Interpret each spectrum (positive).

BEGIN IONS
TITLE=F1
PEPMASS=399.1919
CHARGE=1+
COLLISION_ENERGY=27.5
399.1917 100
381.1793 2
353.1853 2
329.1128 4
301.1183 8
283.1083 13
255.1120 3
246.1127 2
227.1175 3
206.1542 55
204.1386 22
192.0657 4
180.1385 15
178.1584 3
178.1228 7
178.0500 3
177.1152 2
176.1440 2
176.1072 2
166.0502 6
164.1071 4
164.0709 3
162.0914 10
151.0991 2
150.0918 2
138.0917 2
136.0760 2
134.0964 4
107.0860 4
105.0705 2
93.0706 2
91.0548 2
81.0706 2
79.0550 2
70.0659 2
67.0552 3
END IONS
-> The ion is C22H27N2O5+. Estimated probability 0.99.
Assigned peaks: m/z 67.0552 C5H7+ | m/z 81.0706 C6H9+ | m/z 93.0706 C7H9+ | m/z 107.0860 C8H11+ | m/z 134.0964 C9H12N+ | m/z 162.0914 C10H12NO+ | m/z 164.0709 C9H10NO2+ | m/z 164.1071 C10H14NO+ | m/z 166.0502 C8H8NO3+ | m/z 176.1440 C12H18N+ | m/z 178.0500 C9H8NO3+ | m/z 178.1228 C11H16NO+ | m/z 178.1584 C12H20N+ | m/z 180.1385 C11H18NO+ | m/z 192.0657 C10H10NO3+ | m/z 204.1386 C13H18NO+ (C9H9NO4 lost) | m/z 206.1542 C13H20NO+ (C9H7NO4 lost) | m/z 227.1175 C14H15N2O+ (C8H12O4 lost) | m/z 283.1083 C16H15N2O3+ (C6H12O2 lost) | m/z 301.1183 C16H17N2O4+ (C6H10O lost) | m/z 329.1128 C17H17N2O5+ (C5H10 lost) | m/z 399.1917 C22H27N2O5+ (precursor)

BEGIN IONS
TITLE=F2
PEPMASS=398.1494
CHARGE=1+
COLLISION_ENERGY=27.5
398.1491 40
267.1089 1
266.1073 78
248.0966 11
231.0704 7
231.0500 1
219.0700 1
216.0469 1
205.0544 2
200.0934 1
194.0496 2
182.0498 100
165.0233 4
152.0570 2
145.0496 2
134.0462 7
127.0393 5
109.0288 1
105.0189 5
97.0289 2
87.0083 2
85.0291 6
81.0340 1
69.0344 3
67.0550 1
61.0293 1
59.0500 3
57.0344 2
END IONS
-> Likely formula C16H23N5O5S ([M+H]+, ion C16H24N5O5S+). Class: Purine nucleosides. Estimated probability 0.99.
Structure candidates for C16H23N5O5S [M+H]+, most likely first: 2-Methylthioribosyl-trans-zeatin, CSc1nc(NCC=C(C)CO)c2ncn(C3OC(CO)C(O)C3O)c2n1 48% | CSc1nc(NC(O)C=C(C)C)c2ncn(C3OC(CO)C(O)C3O)c2n1 4% | other 48%
Assigned peaks: m/z 85.0291 C4H5O2+ | m/z 127.0393 C6H7O3+ | m/z 134.0462 C5H4N5+ | m/z 165.0233 C6H5N4S+ | m/z 182.0498 C6H8N5S+ | m/z 231.0704 C11H11N4S+ (C5H13NO5 lost) | m/z 248.0966 C11H14N5S+ (C5H10O5 lost) | m/z 266.1073 C11H16N5OS+ (C5H8O4 lost) | m/z 398.1491 C16H24N5O5S+ (precursor)

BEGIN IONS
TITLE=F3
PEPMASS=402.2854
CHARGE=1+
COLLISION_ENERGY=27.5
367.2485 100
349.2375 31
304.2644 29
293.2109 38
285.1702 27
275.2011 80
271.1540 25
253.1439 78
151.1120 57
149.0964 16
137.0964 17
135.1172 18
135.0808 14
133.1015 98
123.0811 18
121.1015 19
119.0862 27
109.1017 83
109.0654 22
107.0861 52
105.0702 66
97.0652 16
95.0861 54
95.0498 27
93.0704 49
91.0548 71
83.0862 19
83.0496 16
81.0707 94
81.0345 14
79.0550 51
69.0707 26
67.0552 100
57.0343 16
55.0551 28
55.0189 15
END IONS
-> The ion is C21H40NO6+. Estimated probability 1.00.
Assigned peaks: m/z 55.0189 C3H3O+ | m/z 55.0551 C4H7+ | m/z 57.0343 C3H5O+ | m/z 67.0552 C5H7+ | m/z 69.0707 C5H9+ | m/z 79.0550 C6H7+ | m/z 81.0345 C5H5O+ | m/z 81.0707 C6H9+ | m/z 83.0496 C5H7O+ | m/z 83.0862 C6H11+ | m/z 91.0548 C7H7+ | m/z 93.0704 C7H9+ | m/z 95.0498 C6H7O+ | m/z 95.0861 C7H11+ | m/z 97.0652 C6H9O+ | m/z 105.0702 C8H9+ | m/z 107.0861 C8H11+ | m/z 109.0654 C7H9O+ | m/z 109.1017 C8H13+ | m/z 119.0862 C9H11+ | m/z 121.1015 C9H13+ | m/z 123.0811 C8H11O+ | m/z 133.1015 C10H13+ | m/z 135.0808 C9H11O+ | m/z 135.1172 C10H15+ | m/z 137.0964 C9H13O+ | m/z 149.0964 C10H13O+ | m/z 151.1120 C10H15O+ | m/z 271.1540 C14H23O5+ (C7H17NO lost) | m/z 275.2011 C18H27O2+ (C3H13NO4 lost) | m/z 285.1702 C15H25O5+ (C6H15NO lost) | m/z 293.2109 C18H29O3+ (C3H11NO3 lost) | m/z 304.2644 C20H34NO+ (CH6O5 lost) | m/z 349.2375 C21H33O4+ (2 H2O + NH3 lost) | m/z 367.2485 C21H35O5+ (H2O + NH3 lost)

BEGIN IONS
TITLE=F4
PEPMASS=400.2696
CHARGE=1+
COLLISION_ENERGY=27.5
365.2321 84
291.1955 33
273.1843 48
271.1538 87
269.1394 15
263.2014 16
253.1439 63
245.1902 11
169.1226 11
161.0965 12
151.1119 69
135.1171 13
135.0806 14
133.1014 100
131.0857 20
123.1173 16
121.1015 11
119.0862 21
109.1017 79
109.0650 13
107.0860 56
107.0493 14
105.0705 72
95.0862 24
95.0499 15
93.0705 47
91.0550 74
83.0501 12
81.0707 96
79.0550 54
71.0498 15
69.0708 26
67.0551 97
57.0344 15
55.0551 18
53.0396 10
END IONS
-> Likely formula C21H34O6 ([M+NH4]+, ion C21H38NO6+). Estimated probability 0.99.
Assigned peaks: m/z 53.0396 C4H5+ | m/z 55.0551 C4H7+ | m/z 57.0344 C3H5O+ | m/z 67.0551 C5H7+ | m/z 69.0708 C5H9+ | m/z 71.0498 C4H7O+ | m/z 79.0550 C6H7+ | m/z 81.0707 C6H9+ | m/z 83.0501 C5H7O+ | m/z 91.0550 C7H7+ | m/z 93.0705 C7H9+ | m/z 95.0499 C6H7O+ | m/z 95.0862 C7H11+ | m/z 105.0705 C8H9+ | m/z 107.0493 C7H7O+ | m/z 107.0860 C8H11+ | m/z 109.0650 C7H9O+ | m/z 109.1017 C8H13+ | m/z 119.0862 C9H11+ | m/z 121.1015 C9H13+ | m/z 123.1173 C9H15+ | m/z 131.0857 C10H11+ | m/z 133.1014 C10H13+ | m/z 135.0806 C9H11O+ | m/z 135.1171 C10H15+ | m/z 151.1119 C10H15O+ | m/z 161.0965 C11H13O+ | m/z 169.1226 C10H17O2+ | m/z 253.1439 C14H21O4+ (C7H17NO2 lost) | m/z 263.2014 C17H27O2+ (C4H11NO4 lost) | m/z 269.1394 C14H21O5+ (C7H17NO lost) | m/z 271.1538 C14H23O5+ (C7H15NO lost) | m/z 291.1955 C18H27O3+ (C3H11NO3 lost) | m/z 365.2321 C21H33O5+ (H2O + NH3 lost)

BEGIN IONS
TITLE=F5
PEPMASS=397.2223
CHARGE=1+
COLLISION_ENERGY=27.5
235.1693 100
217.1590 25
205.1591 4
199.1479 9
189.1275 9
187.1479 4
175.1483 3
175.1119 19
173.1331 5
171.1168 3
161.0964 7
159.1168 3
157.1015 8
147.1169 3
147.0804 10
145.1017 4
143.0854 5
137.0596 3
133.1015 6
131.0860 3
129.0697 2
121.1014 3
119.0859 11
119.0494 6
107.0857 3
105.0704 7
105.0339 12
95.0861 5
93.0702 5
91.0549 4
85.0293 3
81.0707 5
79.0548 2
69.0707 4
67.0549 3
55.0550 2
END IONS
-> Likely formula C21H32O7 ([M+H]+, ion C21H33O7+). Estimated probability 0.94.
Assigned peaks: m/z 69.0707 C5H9+ | m/z 81.0707 C6H9+ | m/z 93.0702 C7H9+ | m/z 95.0861 C7H11+ | m/z 105.0339 C7H5O+ | m/z 105.0704 C8H9+ | m/z 119.0494 C8H7O+ | m/z 119.0859 C9H11+ | m/z 133.1015 C10H13+ | m/z 143.0854 C11H11+ | m/z 147.0804 C10H11O+ | m/z 157.1015 C12H13+ | m/z 161.0964 C11H13O+ | m/z 173.1331 C13H17+ | m/z 175.1119 C12H15O+ | m/z 189.1275 C13H17O+ | m/z 199.1479 C15H19+ (C6H14O7 lost) | m/z 205.1591 C14H21O+ (C7H12O6 lost) | m/z 217.1590 C15H21O+ (C6H12O6 lost) | m/z 235.1693 C15H23O2+ (C6H10O5 lost)

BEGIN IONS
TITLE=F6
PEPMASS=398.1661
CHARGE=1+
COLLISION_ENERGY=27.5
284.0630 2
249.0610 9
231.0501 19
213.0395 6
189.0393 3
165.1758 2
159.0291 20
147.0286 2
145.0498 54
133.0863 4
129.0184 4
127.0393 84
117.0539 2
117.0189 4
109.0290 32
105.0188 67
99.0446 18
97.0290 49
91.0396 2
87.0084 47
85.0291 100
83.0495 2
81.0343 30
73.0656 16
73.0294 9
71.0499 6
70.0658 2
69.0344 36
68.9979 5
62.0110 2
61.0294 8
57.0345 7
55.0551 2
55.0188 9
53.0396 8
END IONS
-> Likely formula C15H24O11 ([M+NH4]+, ion C15H28NO11+). Estimated probability 0.97.
Assigned peaks: m/z 53.0396 C4H5+ | m/z 55.0188 C3H3O+ | m/z 57.0345 C3H5O+ | m/z 61.0294 C2H5O2+ | m/z 68.9979 C3HO2+ | m/z 69.0344 C4H5O+ | m/z 71.0499 C4H7O+ | m/z 73.0294 C3H5O2+ | m/z 73.0656 C4H9O+ | m/z 81.0343 C5H5O+ | m/z 85.0291 C4H5O2+ | m/z 87.0084 C3H3O3+ | m/z 97.0290 C5H5O2+ | m/z 99.0446 C5H7O2+ | m/z 105.0188 C3H5O4+ | m/z 109.0290 C6H5O2+ | m/z 127.0393 C6H7O3+ | m/z 145.0498 C6H9O4+ | m/z 159.0291 C6H7O5+ | m/z 213.0395 C9H9O6+ (C6H19NO5 lost) | m/z 249.0610 C9H13O8+ (C6H15NO3 lost)

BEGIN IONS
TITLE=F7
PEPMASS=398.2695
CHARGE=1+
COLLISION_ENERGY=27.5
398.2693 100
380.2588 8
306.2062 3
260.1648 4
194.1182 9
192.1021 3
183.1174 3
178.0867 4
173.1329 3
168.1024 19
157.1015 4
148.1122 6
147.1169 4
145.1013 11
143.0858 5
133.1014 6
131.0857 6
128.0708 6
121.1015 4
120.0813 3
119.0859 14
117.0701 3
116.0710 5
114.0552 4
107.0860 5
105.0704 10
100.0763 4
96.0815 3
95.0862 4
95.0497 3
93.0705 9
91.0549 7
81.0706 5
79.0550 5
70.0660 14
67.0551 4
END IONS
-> The ion is C25H36NO3+. Estimated probability 0.99.
Assigned peaks: m/z 67.0551 C5H7+ | m/z 70.0660 C4H8N+ | m/z 79.0550 C6H7+ | m/z 81.0706 C6H9+ | m/z 91.0549 C7H7+ | m/z 93.0705 C7H9+ | m/z 95.0497 C6H7O+ | m/z 95.0862 C7H11+ | m/z 96.0815 C6H10N+ | m/z 100.0763 C5H10NO+ | m/z 105.0704 C8H9+ | m/z 107.0860 C8H11+ | m/z 114.0552 C5H8NO2+ | m/z 116.0710 C5H10NO2+ | m/z 117.0701 C9H9+ | m/z 119.0859 C9H11+ | m/z 120.0813 C8H10N+ | m/z 121.1015 C9H13+ | m/z 128.0708 C6H10NO2+ | m/z 131.0857 C10H11+ | m/z 133.1014 C10H13+ | m/z 143.0858 C11H11+ | m/z 145.1013 C11H13+ | m/z 147.1169 C11H15+ | m/z 148.1122 C10H14N+ | m/z 157.1015 C12H13+ | m/z 168.1024 C9H14NO2+ | m/z 173.1329 C13H17+ | m/z 178.0867 C10H12NO2+ | m/z 183.1174 C14H15+ | m/z 192.1021 C11H14NO2+ | m/z 194.1182 C11H16NO2+ | m/z 260.1648 C16H22NO2+ (C9H14O lost) | m/z 306.2062 C18H28NO3+ (C7H8 lost) | m/z 380.2588 C25H34NO2+ (H2O lost) | m/z 398.2693 C25H36NO3+ (precursor)

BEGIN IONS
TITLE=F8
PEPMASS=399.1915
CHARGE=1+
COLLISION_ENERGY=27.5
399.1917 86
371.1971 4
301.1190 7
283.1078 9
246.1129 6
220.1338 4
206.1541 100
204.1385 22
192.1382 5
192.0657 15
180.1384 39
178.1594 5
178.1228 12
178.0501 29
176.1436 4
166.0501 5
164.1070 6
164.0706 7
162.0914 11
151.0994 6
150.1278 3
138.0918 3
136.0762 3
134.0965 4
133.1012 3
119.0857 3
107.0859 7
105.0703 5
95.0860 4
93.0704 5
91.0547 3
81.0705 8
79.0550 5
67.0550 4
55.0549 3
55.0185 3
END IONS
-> The ion is C22H27N2O5+. Estimated probability 0.99.
Assigned peaks: m/z 67.0550 C5H7+ | m/z 79.0550 C6H7+ | m/z 81.0705 C6H9+ | m/z 93.0704 C7H9+ | m/z 105.0703 C8H9+ | m/z 107.0859 C8H11+ | m/z 134.0965 C9H12N+ | m/z 162.0914 C10H12NO+ | m/z 164.0706 C9H10NO2+ | m/z 164.1070 C10H14NO+ | m/z 166.0501 C8H8NO3+ | m/z 178.0501 C9H8NO3+ | m/z 178.1228 C11H16NO+ | m/z 178.1594 C12H20N+ | m/z 180.1384 C11H18NO+ | m/z 192.0657 C10H10NO3+ | m/z 192.1382 C12H18NO+ | m/z 204.1385 C13H18NO+ (C9H9NO4 lost) | m/z 206.1541 C13H20NO+ (C9H7NO4 lost) | m/z 220.1338 C13H18NO2+ (C9H9NO3 lost) | m/z 246.1129 C14H16NO3+ (C8H11NO2 lost) | m/z 283.1078 C16H15N2O3+ (C6H12O2 lost) | m/z 301.1190 C16H17N2O4+ (C6H10O lost) | m/z 371.1971 C21H27N2O4+ (CO lost) | m/z 399.1917 C22H27N2O5+ (precursor)

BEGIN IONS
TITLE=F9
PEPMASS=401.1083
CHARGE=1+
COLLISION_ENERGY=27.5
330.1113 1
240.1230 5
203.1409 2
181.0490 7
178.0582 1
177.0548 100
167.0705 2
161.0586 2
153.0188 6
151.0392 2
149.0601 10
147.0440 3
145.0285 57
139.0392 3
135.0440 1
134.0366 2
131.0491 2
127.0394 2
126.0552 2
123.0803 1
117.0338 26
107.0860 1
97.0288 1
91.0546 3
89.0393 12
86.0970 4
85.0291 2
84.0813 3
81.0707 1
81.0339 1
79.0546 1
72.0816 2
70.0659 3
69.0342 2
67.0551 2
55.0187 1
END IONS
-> Likely formula C17H20O11 ([M+H]+, ion C17H21O11+). Estimated probability 0.96.
Assigned peaks: m/z 89.0393 C7H5+ | m/z 117.0338 C8H5O+ | m/z 145.0285 C9H5O2+ | m/z 149.0601 C9H9O2+ | m/z 153.0188 C7H5O4+ | m/z 177.0548 C10H9O3+ | m/z 181.0490 C9H9O4+

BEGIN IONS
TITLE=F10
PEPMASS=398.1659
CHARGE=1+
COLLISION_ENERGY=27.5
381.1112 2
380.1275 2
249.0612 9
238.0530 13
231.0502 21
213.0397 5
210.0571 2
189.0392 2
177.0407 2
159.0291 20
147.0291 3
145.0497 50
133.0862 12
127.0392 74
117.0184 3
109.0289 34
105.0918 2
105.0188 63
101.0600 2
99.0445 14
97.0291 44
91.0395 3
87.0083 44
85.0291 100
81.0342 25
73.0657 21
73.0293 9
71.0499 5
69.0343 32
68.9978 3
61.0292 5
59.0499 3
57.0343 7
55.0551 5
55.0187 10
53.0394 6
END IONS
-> Likely formula C15H24O11 ([M+NH4]+, ion C15H28NO11+). Estimated probability 0.97.
Assigned peaks: m/z 53.0394 C4H5+ | m/z 55.0187 C3H3O+ | m/z 55.0551 C4H7+ | m/z 57.0343 C3H5O+ | m/z 61.0292 C2H5O2+ | m/z 69.0343 C4H5O+ | m/z 71.0499 C4H7O+ | m/z 73.0293 C3H5O2+ | m/z 73.0657 C4H9O+ | m/z 81.0342 C5H5O+ | m/z 85.0291 C4H5O2+ | m/z 87.0083 C3H3O3+ | m/z 97.0291 C5H5O2+ | m/z 99.0445 C5H7O2+ | m/z 105.0188 C3H5O4+ | m/z 109.0289 C6H5O2+ | m/z 127.0392 C6H7O3+ | m/z 133.0862 C6H13O3+ | m/z 145.0497 C6H9O4+ | m/z 159.0291 C6H7O5+ | m/z 213.0397 C9H9O6+ (C6H19NO5 lost) | m/z 249.0612 C9H13O8+ (C6H15NO3 lost)

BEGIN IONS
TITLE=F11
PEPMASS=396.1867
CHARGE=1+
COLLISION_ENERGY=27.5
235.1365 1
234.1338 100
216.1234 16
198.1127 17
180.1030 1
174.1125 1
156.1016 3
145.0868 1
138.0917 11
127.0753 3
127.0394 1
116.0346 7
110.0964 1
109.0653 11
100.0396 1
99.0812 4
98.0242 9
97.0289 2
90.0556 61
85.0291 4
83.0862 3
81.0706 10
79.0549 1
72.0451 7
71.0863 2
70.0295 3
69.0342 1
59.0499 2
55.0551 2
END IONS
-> Likely formula C16H29NO10 ([M+H]+, ion C16H30NO10+). Class: Fatty Acyls. Estimated probability 0.99.
Assigned peaks: m/z 72.0451 C3H6NO+ | m/z 81.0706 C6H9+ | m/z 90.0556 C3H8NO2+ | m/z 98.0242 C4H4NO2+ | m/z 99.0812 C6H11O+ | m/z 109.0653 C7H9O+ | m/z 116.0346 C4H6NO3+ | m/z 138.0917 C8H12NO+ | m/z 198.1127 C10H16NO3+ (C6H14O7 lost) | m/z 216.1234 C10H18NO4+ (C6H12O6 lost) | m/z 234.1338 C10H20NO5+ (C6H10O5 lost)

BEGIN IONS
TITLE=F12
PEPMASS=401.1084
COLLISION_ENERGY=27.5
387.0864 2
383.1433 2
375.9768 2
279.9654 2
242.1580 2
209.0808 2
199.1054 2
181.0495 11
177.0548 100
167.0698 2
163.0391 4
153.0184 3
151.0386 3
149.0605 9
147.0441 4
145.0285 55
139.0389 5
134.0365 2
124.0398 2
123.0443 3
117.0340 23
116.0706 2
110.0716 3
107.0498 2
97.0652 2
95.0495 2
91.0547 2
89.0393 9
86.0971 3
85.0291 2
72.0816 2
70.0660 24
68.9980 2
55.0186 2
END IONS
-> No confident match or formula.

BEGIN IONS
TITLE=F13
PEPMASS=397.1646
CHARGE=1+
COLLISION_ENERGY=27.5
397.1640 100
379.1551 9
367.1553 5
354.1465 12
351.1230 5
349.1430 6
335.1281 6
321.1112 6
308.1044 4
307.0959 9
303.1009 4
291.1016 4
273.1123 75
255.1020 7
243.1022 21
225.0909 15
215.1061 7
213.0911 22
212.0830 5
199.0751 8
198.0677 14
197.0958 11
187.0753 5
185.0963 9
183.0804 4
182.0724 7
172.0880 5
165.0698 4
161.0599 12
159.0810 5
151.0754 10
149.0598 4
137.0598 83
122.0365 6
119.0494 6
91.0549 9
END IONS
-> The ion is C23H25O6+. Estimated probability 0.98.
Assigned peaks: m/z 91.0549 C7H7+ | m/z 119.0494 C8H7O+ | m/z 137.0598 C8H9O2+ | m/z 149.0598 C9H9O2+ | m/z 151.0754 C9H11O2+ | m/z 159.0810 C11H11O+ | m/z 161.0599 C10H9O2+ | m/z 165.0698 C13H9+ | m/z 183.0804 C13H11O+ | m/z 185.0963 C13H13O+ | m/z 187.0753 C12H11O2+ | m/z 197.0958 C14H13O+ | m/z 198.0677 C13H10O2+• | m/z 199.0751 C13H11O2+ (C10H14O4 lost) | m/z 213.0911 C14H13O2+ (C9H12O4 lost) | m/z 215.1061 C14H15O2+ (C9H10O4 lost) | m/z 225.0909 C15H13O2+ (C8H12O4 lost) | m/z 243.1022 C15H15O3+ (C8H10O3 lost) | m/z 255.1020 C16H15O3+ (C7H10O3 lost) | m/z 273.1123 C16H17O4+ (C7H8O2 lost) | m/z 291.1016 C19H15O3+ (C4H10O3 lost) | m/z 335.1281 C21H19O4+ (C2H6O2 lost) | m/z 349.1430 C22H21O4+ (CH4O2 lost) | m/z 351.1230 C21H19O5+ (C2H6O lost) | m/z 354.1465 C21H22O5+• | m/z 367.1553 C22H23O5+ (CH2O lost) | m/z 379.1551 C23H23O5+ (H2O lost) | m/z 397.1640 C23H25O6+ (precursor)

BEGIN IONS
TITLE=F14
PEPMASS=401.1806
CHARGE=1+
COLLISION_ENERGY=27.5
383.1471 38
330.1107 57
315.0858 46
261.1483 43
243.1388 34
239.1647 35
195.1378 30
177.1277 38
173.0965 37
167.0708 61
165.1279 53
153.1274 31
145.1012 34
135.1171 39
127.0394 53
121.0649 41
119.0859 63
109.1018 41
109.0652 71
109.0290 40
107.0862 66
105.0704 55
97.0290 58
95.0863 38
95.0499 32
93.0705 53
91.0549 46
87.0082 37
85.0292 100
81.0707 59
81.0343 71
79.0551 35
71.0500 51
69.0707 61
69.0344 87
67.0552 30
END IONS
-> Likely formula C19H28O9 ([M+H]+, ion C19H29O9+). Estimated probability 0.94.
Assigned peaks: m/z 67.0552 C5H7+ | m/z 69.0344 C4H5O+ | m/z 69.0707 C5H9+ | m/z 71.0500 C4H7O+ | m/z 79.0551 C6H7+ | m/z 81.0343 C5H5O+ | m/z 81.0707 C6H9+ | m/z 85.0292 C4H5O2+ | m/z 87.0082 C3H3O3+ | m/z 91.0549 C7H7+ | m/z 93.0705 C7H9+ | m/z 95.0499 C6H7O+ | m/z 95.0863 C7H11+ | m/z 97.0290 C5H5O2+ | m/z 105.0704 C8H9+ | m/z 107.0862 C8H11+ | m/z 109.0290 C6H5O2+ | m/z 109.0652 C7H9O+ | m/z 109.1018 C8H13+ | m/z 119.0859 C9H11+ | m/z 121.0649 C8H9O+ | m/z 127.0394 C6H7O3+ | m/z 135.1171 C10H15+ | m/z 145.1012 C11H13+ | m/z 153.1274 C10H17O+ | m/z 165.1279 C11H17O+ | m/z 167.0708 C9H11O3+ | m/z 173.0965 C12H13O+ | m/z 177.1277 C12H17O+ | m/z 195.1378 C12H19O2+ | m/z 239.1647 C14H23O3+ (C5H6O6 lost) | m/z 243.1388 C16H19O2+ (C3H10O7 lost) | m/z 261.1483 C16H21O3+ (C3H8O6 lost)

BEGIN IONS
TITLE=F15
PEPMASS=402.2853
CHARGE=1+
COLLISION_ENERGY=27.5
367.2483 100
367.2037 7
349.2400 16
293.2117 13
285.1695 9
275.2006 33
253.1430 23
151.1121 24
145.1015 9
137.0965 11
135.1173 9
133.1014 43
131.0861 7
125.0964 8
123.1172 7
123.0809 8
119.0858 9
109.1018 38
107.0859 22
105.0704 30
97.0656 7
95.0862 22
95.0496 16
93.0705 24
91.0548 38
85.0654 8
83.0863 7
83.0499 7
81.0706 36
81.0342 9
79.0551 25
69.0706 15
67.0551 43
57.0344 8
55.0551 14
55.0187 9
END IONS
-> Likely formula C21H36O6 ([M+NH4]+, ion C21H40NO6+). Estimated probability 0.99.
Assigned peaks: m/z 55.0187 C3H3O+ | m/z 55.0551 C4H7+ | m/z 57.0344 C3H5O+ | m/z 67.0551 C5H7+ | m/z 69.0706 C5H9+ | m/z 79.0551 C6H7+ | m/z 81.0342 C5H5O+ | m/z 81.0706 C6H9+ | m/z 83.0499 C5H7O+ | m/z 83.0863 C6H11+ | m/z 85.0654 C5H9O+ | m/z 91.0548 C7H7+ | m/z 93.0705 C7H9+ | m/z 95.0496 C6H7O+ | m/z 95.0862 C7H11+ | m/z 97.0656 C6H9O+ | m/z 105.0704 C8H9+ | m/z 107.0859 C8H11+ | m/z 109.1018 C8H13+ | m/z 119.0858 C9H11+ | m/z 123.0809 C8H11O+ | m/z 123.1172 C9H15+ | m/z 125.0964 C8H13O+ | m/z 131.0861 C10H11+ | m/z 133.1014 C10H13+ | m/z 135.1173 C10H15+ | m/z 137.0965 C9H13O+ | m/z 145.1015 C11H13+ | m/z 151.1121 C10H15O+ | m/z 275.2006 C18H27O2+ (C3H13NO4 lost) | m/z 285.1695 C15H25O5+ (C6H15NO lost) | m/z 293.2117 C18H29O3+ (C3H11NO3 lost) | m/z 367.2483 C21H35O5+ (H2O + NH3 lost)

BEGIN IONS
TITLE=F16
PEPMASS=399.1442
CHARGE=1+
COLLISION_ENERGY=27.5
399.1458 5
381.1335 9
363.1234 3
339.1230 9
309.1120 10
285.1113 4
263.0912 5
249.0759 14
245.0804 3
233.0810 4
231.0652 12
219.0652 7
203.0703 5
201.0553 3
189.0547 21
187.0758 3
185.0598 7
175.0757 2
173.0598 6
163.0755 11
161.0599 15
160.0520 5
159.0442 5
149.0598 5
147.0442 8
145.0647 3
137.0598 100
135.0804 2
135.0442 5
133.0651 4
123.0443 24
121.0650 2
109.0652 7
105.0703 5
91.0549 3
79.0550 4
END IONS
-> Likely formula C22H22O7 ([M+H]+, ion C22H23O7+). Estimated probability 0.84.
Assigned peaks: m/z 105.0703 C8H9+ | m/z 109.0652 C7H9O+ | m/z 123.0443 C7H7O2+ | m/z 135.0442 C8H7O2+ | m/z 137.0598 C8H9O2+ | m/z 147.0442 C9H7O2+ | m/z 149.0598 C9H9O2+ | m/z 159.0442 C10H7O2+ | m/z 161.0599 C10H9O2+ | m/z 163.0755 C10H11O2+ | m/z 173.0598 C11H9O2+ | m/z 185.0598 C12H9O2+ | m/z 189.0547 C11H9O3+ | m/z 203.0703 C12H11O3+ (C10H12O4 lost) | m/z 219.0652 C12H11O4+ (C10H12O3 lost) | m/z 231.0652 C13H11O4+ (C9H12O3 lost) | m/z 233.0810 C13H13O4+ (C9H10O3 lost) | m/z 249.0759 C13H13O5+ (C9H10O2 lost) | m/z 263.0912 C14H15O5+ (C8H8O2 lost) | m/z 309.1120 C19H17O4+ (C3H6O3 lost) | m/z 339.1230 C20H19O5+ (C2H4O2 lost) | m/z 381.1335 C22H21O6+ (H2O lost) | m/z 399.1458 C22H23O7+ (precursor)

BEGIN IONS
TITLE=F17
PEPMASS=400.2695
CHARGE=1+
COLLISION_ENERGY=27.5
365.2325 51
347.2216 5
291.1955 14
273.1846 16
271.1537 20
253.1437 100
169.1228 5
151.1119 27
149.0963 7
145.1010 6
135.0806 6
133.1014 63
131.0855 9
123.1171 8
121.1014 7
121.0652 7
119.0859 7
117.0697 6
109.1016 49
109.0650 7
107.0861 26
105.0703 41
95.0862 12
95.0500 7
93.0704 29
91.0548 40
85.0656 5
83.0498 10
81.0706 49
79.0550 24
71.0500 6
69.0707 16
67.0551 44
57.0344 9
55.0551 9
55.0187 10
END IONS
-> Likely formula C21H34O6 ([M+NH4]+, ion C21H38NO6+). Estimated probability 0.99.
Assigned peaks: m/z 55.0187 C3H3O+ | m/z 55.0551 C4H7+ | m/z 57.0344 C3H5O+ | m/z 67.0551 C5H7+ | m/z 69.0707 C5H9+ | m/z 71.0500 C4H7O+ | m/z 79.0550 C6H7+ | m/z 81.0706 C6H9+ | m/z 83.0498 C5H7O+ | m/z 85.0656 C5H9O+ | m/z 91.0548 C7H7+ | m/z 93.0704 C7H9+ | m/z 95.0500 C6H7O+ | m/z 95.0862 C7H11+ | m/z 105.0703 C8H9+ | m/z 107.0861 C8H11+ | m/z 109.0650 C7H9O+ | m/z 109.1016 C8H13+ | m/z 117.0697 C9H9+ | m/z 119.0859 C9H11+ | m/z 121.0652 C8H9O+ | m/z 121.1014 C9H13+ | m/z 123.1171 C9H15+ | m/z 131.0855 C10H11+ | m/z 133.1014 C10H13+ | m/z 135.0806 C9H11O+ | m/z 145.1010 C11H13+ | m/z 149.0963 C10H13O+ | m/z 151.1119 C10H15O+ | m/z 169.1228 C10H17O2+ | m/z 253.1437 C14H21O4+ (C7H17NO2 lost) | m/z 271.1537 C14H23O5+ (C7H15NO lost) | m/z 273.1846 C18H25O2+ (C3H13NO4 lost) | m/z 291.1955 C18H27O3+ (C3H11NO3 lost) | m/z 347.2216 C21H31O4+ (2 H2O + NH3 lost) | m/z 365.2325 C21H33O5+ (H2O + NH3 lost)

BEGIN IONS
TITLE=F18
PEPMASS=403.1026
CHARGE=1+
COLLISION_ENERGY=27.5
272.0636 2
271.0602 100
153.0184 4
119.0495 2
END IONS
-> Likely formula C20H18O9 ([M+H]+, ion C20H19O9+). Class: Flavonoids. Estimated probability 0.99.
Structure candidates for C20H18O9 [M+H]+, most likely first: O=c1cc(-c2ccc(O)cc2)oc2cc(OC3OC(CO)C(O)C3O)cc(O)c12 47% | O=c1cc(-c2ccc(O)cc2)oc2cc(OC3OCC(O)C(O)C3O)cc(O)c12 8% | other 45%
Assigned peaks: m/z 153.0184 C7H5O4+ | m/z 271.0602 C15H11O5+ (C5H8O4 lost)

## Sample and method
Organism listed for the study: Robinia pseudoacacia
Mass spectrometer: Q Exactive
Title: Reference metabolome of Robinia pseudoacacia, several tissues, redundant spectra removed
